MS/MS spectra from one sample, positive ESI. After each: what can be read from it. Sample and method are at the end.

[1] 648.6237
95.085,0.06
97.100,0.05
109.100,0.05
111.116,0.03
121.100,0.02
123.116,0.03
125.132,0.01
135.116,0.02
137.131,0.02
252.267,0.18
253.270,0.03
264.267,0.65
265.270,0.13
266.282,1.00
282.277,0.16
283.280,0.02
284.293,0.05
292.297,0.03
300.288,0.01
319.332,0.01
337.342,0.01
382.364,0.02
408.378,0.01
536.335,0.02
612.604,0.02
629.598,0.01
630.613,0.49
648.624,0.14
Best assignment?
Head-group and chain ions give ceramide: Cer 18:1;O2/24:1, C42H81NO3, [M+H]+. Observed at 56.0 min.
Fragment ions: 648.624 = C42H82NO3+ (precursor); 630.613 = C42H80NO2+; 284.293 = C18H38NO+; 282.277 = C18H36NO+; 266.282 = C18H36N+; 264.267 = C18H34N+; 252.267 = C17H34N+; 109.100 = C8H13+; 97.100 = C7H13+; 95.085 = C7H11+

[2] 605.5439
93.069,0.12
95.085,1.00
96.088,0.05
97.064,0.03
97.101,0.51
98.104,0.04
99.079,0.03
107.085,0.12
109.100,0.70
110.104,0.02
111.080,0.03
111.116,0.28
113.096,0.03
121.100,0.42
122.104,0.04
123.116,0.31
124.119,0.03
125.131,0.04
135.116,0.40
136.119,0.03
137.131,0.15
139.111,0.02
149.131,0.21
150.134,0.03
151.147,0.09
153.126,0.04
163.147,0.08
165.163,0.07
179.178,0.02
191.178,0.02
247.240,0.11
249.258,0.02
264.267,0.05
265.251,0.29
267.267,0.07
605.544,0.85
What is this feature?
Likely formula C39H74O5 ([M+H-H2O]+, ion C39H73O4+). Class: Glycerolipids. Confidence 0.95. Observed at 53.6 min.
Fragment ions: 605.544 = C39H73O4+ (precursor); 267.267 = C18H35O+; 265.251 = C18H33O+; 247.240 = C18H31+; 165.163 = C12H21+; 163.147 = C12H19+; 153.126 = C10H17O+; 151.147 = C11H19+; 149.131 = C11H17+; 137.131 = C10H17+; 135.116 = C10H15+; 125.131 = C9H17+; 123.116 = C9H15+; 121.100 = C9H13+; 111.116 = C8H15+; 109.100 = C8H13+; 107.085 = C8H11+; 97.101 = C7H13+; 95.085 = C7H11+; 93.069 = C7H9+

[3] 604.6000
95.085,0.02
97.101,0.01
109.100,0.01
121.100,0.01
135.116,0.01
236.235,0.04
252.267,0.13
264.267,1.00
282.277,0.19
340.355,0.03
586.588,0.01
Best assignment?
ceramide; Cer 18:1;O2/22:0; C40H79NO3; [M+H-H2O]+. Observed at 58.1 min.
Fragment ions: 282.277 = C18H36NO+; 264.267 = C18H34N+; 252.267 = C17H34N+; 236.235 = C16H30N+

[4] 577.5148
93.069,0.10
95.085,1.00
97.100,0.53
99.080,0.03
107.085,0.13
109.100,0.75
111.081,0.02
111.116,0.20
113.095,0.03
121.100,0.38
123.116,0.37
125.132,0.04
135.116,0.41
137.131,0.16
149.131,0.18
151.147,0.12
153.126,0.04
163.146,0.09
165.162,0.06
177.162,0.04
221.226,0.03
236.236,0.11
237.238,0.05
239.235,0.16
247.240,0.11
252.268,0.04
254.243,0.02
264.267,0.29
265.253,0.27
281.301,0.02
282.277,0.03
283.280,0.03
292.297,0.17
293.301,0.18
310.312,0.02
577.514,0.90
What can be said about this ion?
Ion formula C37H69O4+; adduct and structure open. Class: Glycerolipids. Confidence 1.00. Observed at 55.2 min.
Fragment ions: 577.514 = C37H69O4+ (precursor); 247.240 = C18H31+; 239.235 = C16H31O+; 165.162 = C12H21+; 163.146 = C12H19+; 151.147 = C11H19+; 149.131 = C11H17+; 137.131 = C10H17+; 135.116 = C10H15+; 123.116 = C9H15+; 121.100 = C9H13+; 111.116 = C8H15+; 109.100 = C8H13+; 107.085 = C8H11+; 97.100 = C7H13+; 95.085 = C7H11+; 93.069 = C7H9+

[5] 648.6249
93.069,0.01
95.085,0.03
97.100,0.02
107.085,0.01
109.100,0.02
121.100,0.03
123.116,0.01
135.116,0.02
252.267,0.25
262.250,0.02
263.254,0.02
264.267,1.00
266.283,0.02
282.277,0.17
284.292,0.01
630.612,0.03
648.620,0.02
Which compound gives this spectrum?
Cer 18:1;O2/24:1, C42H81NO3, [M+H]+; ceramide by its class-specific fragments. Observed at 57.1 min.
Fragment ions: 648.620 = C42H82NO3+ (precursor); 282.277 = C18H36NO+; 264.267 = C18H34N+; 252.267 = C17H34N+

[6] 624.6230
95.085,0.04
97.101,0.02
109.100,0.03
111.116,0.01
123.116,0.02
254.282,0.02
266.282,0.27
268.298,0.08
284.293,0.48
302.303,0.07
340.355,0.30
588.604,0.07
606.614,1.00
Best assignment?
Lipid Cer 40:0;O2 (C40H81NO3, [M+H]+), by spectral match. Class: ceramide. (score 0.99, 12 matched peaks). Observed at 59.2 min.
Fragment ions: 606.614 = C40H80NO2+; 588.604 = C40H78NO+; 340.355 = C22H46NO+; 302.303 = C18H40NO2+; 284.293 = C18H38NO+; 268.298 = C18H38N+; 266.282 = C18H36N+; 254.282 = C17H36N+; 123.116 = C9H15+; 111.116 = C8H15+; 109.100 = C8H13+; 97.101 = C7H13+; 95.085 = C7H11+

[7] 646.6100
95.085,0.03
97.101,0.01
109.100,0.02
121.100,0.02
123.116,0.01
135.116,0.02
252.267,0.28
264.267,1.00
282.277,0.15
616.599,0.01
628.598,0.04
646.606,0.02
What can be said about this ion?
Level 3: Cer 18:1;O2/24:2 | C42H79NO3 | [M+H]+. Observed at 56.1 min.
Fragment ions: 646.606 = C42H80NO3+ (precursor); 282.277 = C18H36NO+; 264.267 = C18H34N+; 252.267 = C17H34N+

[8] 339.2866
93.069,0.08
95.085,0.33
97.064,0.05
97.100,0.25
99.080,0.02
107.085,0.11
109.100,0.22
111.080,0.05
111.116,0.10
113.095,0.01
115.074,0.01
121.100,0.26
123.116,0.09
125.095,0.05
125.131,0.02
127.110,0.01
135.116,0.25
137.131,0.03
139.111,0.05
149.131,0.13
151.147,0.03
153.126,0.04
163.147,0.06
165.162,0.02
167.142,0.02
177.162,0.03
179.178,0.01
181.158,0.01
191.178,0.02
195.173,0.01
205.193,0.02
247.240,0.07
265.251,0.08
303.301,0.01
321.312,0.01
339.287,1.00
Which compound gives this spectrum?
Ion formula C21H39O3+; adduct and structure open. Confidence 1.00. Observed at 53.4 min.
Fragment ions: 339.287 = C21H39O3+ (precursor); 265.251 = C18H33O+; 247.240 = C18H31+; 205.193 = C15H25+; 191.178 = C14H23+; 177.162 = C13H21+; 167.142 = C11H19O+; 165.162 = C12H21+; 163.147 = C12H19+; 153.126 = C10H17O+; 151.147 = C11H19+; 149.131 = C11H17+; 139.111 = C9H15O+; 137.131 = C10H17+; 135.116 = C10H15+; 125.131 = C9H17+; 125.095 = C8H13O+; 123.116 = C9H15+; 121.100 = C9H13+; 111.116 = C8H15+; 111.080 = C7H11O+; 109.100 = C8H13+; 107.085 = C8H11+; 99.080 = C6H11O+; 97.100 = C7H13+; 97.064 = C6H9O+; 95.085 = C7H11+; 93.069 = C7H9+

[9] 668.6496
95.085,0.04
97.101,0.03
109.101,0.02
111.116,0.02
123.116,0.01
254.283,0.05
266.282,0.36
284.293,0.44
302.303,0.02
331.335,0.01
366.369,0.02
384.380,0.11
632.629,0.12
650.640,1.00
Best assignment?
Likely formula C42H85NO4 ([M+H]+, ion C42H86NO4+). Class: Sphingolipids. Confidence 1.00. Observed at 58.3 min.
Fragment ions: 650.640 = C42H84NO3+; 632.629 = C42H82NO2+; 384.380 = C24H50NO2+; 284.293 = C18H38NO+; 266.282 = C18H36N+; 254.283 = C17H36N+

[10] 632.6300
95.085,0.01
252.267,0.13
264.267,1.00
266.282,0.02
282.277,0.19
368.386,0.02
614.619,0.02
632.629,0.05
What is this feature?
Fragments are those of a ceramide. Mass fits Cer 18:1;O2/24:0, C42H83NO3, as [M+H-H2O]+. Double-bond positions are not determined. Observed at 60.6 min.
Fragment ions: 632.629 = C42H82NO2+ (precursor); 282.277 = C18H36NO+; 264.267 = C18H34N+; 252.267 = C17H34N+

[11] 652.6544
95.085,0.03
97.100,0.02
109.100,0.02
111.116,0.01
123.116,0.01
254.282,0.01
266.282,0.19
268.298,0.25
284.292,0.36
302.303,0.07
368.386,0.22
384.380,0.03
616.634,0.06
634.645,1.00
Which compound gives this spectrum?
Cer 42:0;O2, C42H85NO3, [M+H]+ (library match). Only the total of carbons and double bonds is known. (ceramide). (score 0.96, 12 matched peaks). Observed at 61.5 min.
Fragment ions: 634.645 = C42H84NO2+; 616.634 = C42H82NO+; 368.386 = C24H50NO+; 302.303 = C18H40NO2+; 284.292 = C18H38NO+; 268.298 = C18H38N+; 266.282 = C18H36N+; 254.282 = C17H36N+; 123.116 = C9H15+; 111.116 = C8H15+; 109.100 = C8H13+; 97.100 = C7H13+; 95.085 = C7H11+

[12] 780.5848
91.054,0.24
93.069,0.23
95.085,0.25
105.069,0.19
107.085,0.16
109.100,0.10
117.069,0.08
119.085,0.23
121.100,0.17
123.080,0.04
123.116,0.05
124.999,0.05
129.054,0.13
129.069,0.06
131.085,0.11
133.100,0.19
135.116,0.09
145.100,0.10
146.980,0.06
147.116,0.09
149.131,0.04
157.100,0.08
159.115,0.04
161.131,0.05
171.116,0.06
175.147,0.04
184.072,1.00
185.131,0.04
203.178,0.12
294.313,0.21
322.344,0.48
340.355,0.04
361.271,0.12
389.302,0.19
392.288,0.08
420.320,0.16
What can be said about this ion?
Ion formula C45H83NO7P+; adduct and structure open. Class: Glycerophospholipids. Confidence 0.97. Observed at 54.5 min.
Fragment ions: 420.320 = C22H47NO4P+; 392.288 = C20H43NO4P+; 389.302 = C25H41O3+; 361.271 = C23H37O3+; 322.344 = C22H44N+; 294.313 = C20H40N+; 203.178 = C15H23+; 185.131 = C14H17+; 184.072 = C5H15NO4P+; 171.116 = C13H15+; 161.131 = C12H17+; 159.115 = C12H15+; 157.100 = C12H13+; 149.131 = C11H17+; 147.116 = C11H15+; 145.100 = C11H13+; 135.116 = C10H15+; 133.100 = C10H13+; 131.085 = C10H11+; 129.069 = C10H9+; 129.054 = C6H9O3+; 124.999 = C2H6O4P+; 123.116 = C9H15+; 123.080 = C8H11O+; 121.100 = C9H13+; 119.085 = C9H11+; 117.069 = C9H9+; 109.100 = C8H13+; 107.085 = C8H11+; 105.069 = C8H9+; 95.085 = C7H11+; 93.069 = C7H9+; 91.054 = C7H7+

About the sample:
Sample origin: Homo sapiens
Mass spectrometer: LTQ Orbitrap Velos
Preparation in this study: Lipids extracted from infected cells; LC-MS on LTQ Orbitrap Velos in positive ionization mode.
Strain: 2B4
Treatment: icSARS-CoV infection
Dose: MOI 5
Material: cells
Time: 24 h post-infection
Method: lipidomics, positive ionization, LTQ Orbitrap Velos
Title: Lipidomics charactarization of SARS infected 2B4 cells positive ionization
